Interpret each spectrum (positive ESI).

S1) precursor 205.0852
57.070 88 C4H9+
60.081 88
69.034 74 C4H5O+
81.034 85 C5H5O+
81.070 84 C6H9+
84.045 115
85.029 938 C4H5O2+
86.032 81
87.044 206 C4H7O2+
90.055 103
96.045 75
97.029 92 C5H5O2+
98.060 66
113.023 89 C5H5O3+ (loss of C7H8)
114.055 84
126.055 213
127.039 102 C6H7O3+ (loss of C6H6)
138.055 534
139.058 120
142.049 105
144.065 183
145.049 95
149.023 999 C8H5O3+ (loss of C4H8)
158.963 66
176.973 77
186.958 89
187.060 67
188.090 175
Interpretation: Composition C12H13O3+; not identified further. (p = 0.96). Observed at 126 s.
Structure candidates for C12H14O4 [M+H-H2O]+, most likely first: Monobutyl phthalate, CCCCOC(=O)c1ccccc1C(=O)O: 0.26 | Diethyl phthalate, CCOC(=O)c1ccccc1C(=O)OCC: 0.06 | none of these: 0.68

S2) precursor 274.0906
84.045 247 C4H6NO+
84.081 48 C5H10N+
97.029 523 C5H5O2+
98.984 57
99.044 62 C5H7O2+
102.055 64 C4H8NO2+
109.029 107 C6H5O2+
113.060 52 C6H9O2+
114.055 210 C5H8NO2+
128.071 64 C6H10NO2+
130.049 999 C5H8NO3+
141.055 82 C7H9O3+
148.814 61
184.062 54
192.066 239 C10H10NO3+ (loss of CH6O4)
198.085 68
199.079 50
202.080 51
208.061 100 C10H10NO4+ (loss of CH6O3)
212.102 79
220.871 55
226.071 73 C10H12NO5+ (loss of CH4O2)
228.081 110
238.071 450 C11H12NO5+ (loss of 2 H2O)
256.081 68 C11H14NO6+ (loss of H2O)
Interpretation: Ion formula probably C11H16NO7+. (p = 0.79). Observed at 122 s.

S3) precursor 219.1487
105.034 999 C7H5O+
106.037 43
113.108 41 C6H13N2+
162.091 191 C10H12NO+ (loss of C3H7N)
202.122 42 C13H16NO+ (loss of NH3)
219.149 399 C13H19N2O+ precursor
Interpretation: C13H19N2O+; most likely C13H18N2O as [M+H]+. No structure assigned. Likely class: Benzene and substituted derivatives. (p = 0.99). Observed at 126 s.
Structure candidates for C13H18N2O [M+H]+, most likely first: (3,5-dimethylpiperazin-1-yl)-phenylmethanone, CC1CN(C(=O)c2ccccc2)CC(C)N1: 0.07 | (2,5-dimethylpiperazin-1-yl)-phenylmethanone, CC1CN(C(=O)c2ccccc2)C(C)CN1: 0.04 | none of these: 0.89

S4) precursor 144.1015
57.034 11 C3H5O+ (loss of C4H9NO)
58.066 11 C3H8N+ (loss of C4H6O2)
69.034 59 C4H5O+ (loss of C3H9NO)
70.066 23 C4H8N+ (loss of C3H6O2)
71.050 44 C4H7O+ (loss of C3H7NO)
81.034 22 C5H5O+ (loss of C2H9NO)
81.070 32 C6H9+ (loss of CH5NO2)
84.045 15 C4H6NO+ (loss of C3H8O)
84.081 15 C5H10N+ (loss of C2H4O2)
84.960 68
85.029 141 C4H5O2+ (loss of C3H9N)
85.065 21 C5H9O+ (loss of C2H5NO)
97.029 42
98.060 197 C5H8NO+ (loss of C2H6O)
98.097 23 C6H12N+ (loss of CH2O2)
98.984 38
99.044 61 C5H7O2+ (loss of C2H7N)
99.081 10 C6H11O+ (loss of CH3NO)
109.029 20
126.091 14 C7H12NO+ (loss of H2O)
127.039 33
127.075 14 C7H11O2+ (loss of NH3)
144.101 999 C7H14NO2+ precursor
Interpretation: Composition C7H14NO2+; not identified further. (p = 0.97). Observed at 128 s.

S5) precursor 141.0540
55.018 141 C3H3O+ (loss of C4H6O2)
55.055 56 C4H7+ (loss of C3H2O3)
67.055 305 C5H7+ (loss of C2H2O3)
69.034 77 C4H5O+ (loss of C3H4O2)
71.050 186 C4H7O+ (loss of C3H2O2)
79.055 70 C6H7+ (loss of CH2O3)
81.034 145 C5H5O+ (loss of C2H4O2)
81.070 181
83.050 293 C5H7O+ (loss of C2H2O2)
84.045 56
85.029 171 C4H5O2+ (loss of C3H4O)
87.044 70 C4H7O2+ (loss of C3H2O)
95.049 329 C6H7O+ (loss of CH2O2)
95.086 447
97.029 65 C5H5O2+ (loss of C2H4O)
97.065 93 C6H9O+ (loss of CO2)
109.029 104 C6H5O2+ (loss of CH4O)
111.044 91 C6H7O2+ (loss of CH2O)
113.060 999 C6H9O2+ (loss of CO)
113.964 96
123.044 117 C7H7O2+ (loss of H2O)
123.080 95
123.117 63
141.055 272 C7H9O3+ precursor
Interpretation: Composition C7H9O3+; not identified further. (p = 1.00). Observed at 132 s.

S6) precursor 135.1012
59.050 50 C3H7O+ (loss of C3H8O2)
69.034 93 C4H5O+ (loss of C2H10O2)
73.065 999 C4H9O+ (loss of C2H6O2)
89.060 211 C4H9O2+ (loss of C2H6O)
107.049 61
Interpretation: Composition C6H15O3+; not identified further. Likely class: Organooxygen compounds. (p = 1.00). Observed at 124 s.

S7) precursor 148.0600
59.050 72
73.065 113
84.045 999 C4H6NO+ (loss of CH2O2 + H2O)
102.055 269 C4H8NO2+ (loss of CH2O2)
103.054 58
121.028 119
130.050 276 C5H8NO3+ (loss of H2O)
148.060 101 C5H10NO4+ precursor
Interpretation: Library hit: glutamic acid; C5H9NO4; [M+H]+; NC(CCC(=O)O)C(=O)O. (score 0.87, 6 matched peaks). Observed at 127 s.

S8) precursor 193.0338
59.050 44
68.998 151 C3HO2+
85.029 105
103.039 53
111.008 386 C5H3O3+ (loss of CH6O4)
111.044 47
119.049 55
129.018 999 C5H5O4+ (loss of CH2O2 + H2O)
139.002 759
141.054 57
157.013 200 C6H5O5+ (loss of 2 H2O)
Interpretation: C6H8O7, seen as [M+H]+. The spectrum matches Citric acid, O=C(O)CC(O)(CC(=O)O)C(=O)O (MSI level 2). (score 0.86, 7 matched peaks). Observed at 130 s.

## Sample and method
Listed for the study as a whole: Bacteria, Fungi
Instrument: Q Exactive Plus
Material: building material coupon swab
Setting: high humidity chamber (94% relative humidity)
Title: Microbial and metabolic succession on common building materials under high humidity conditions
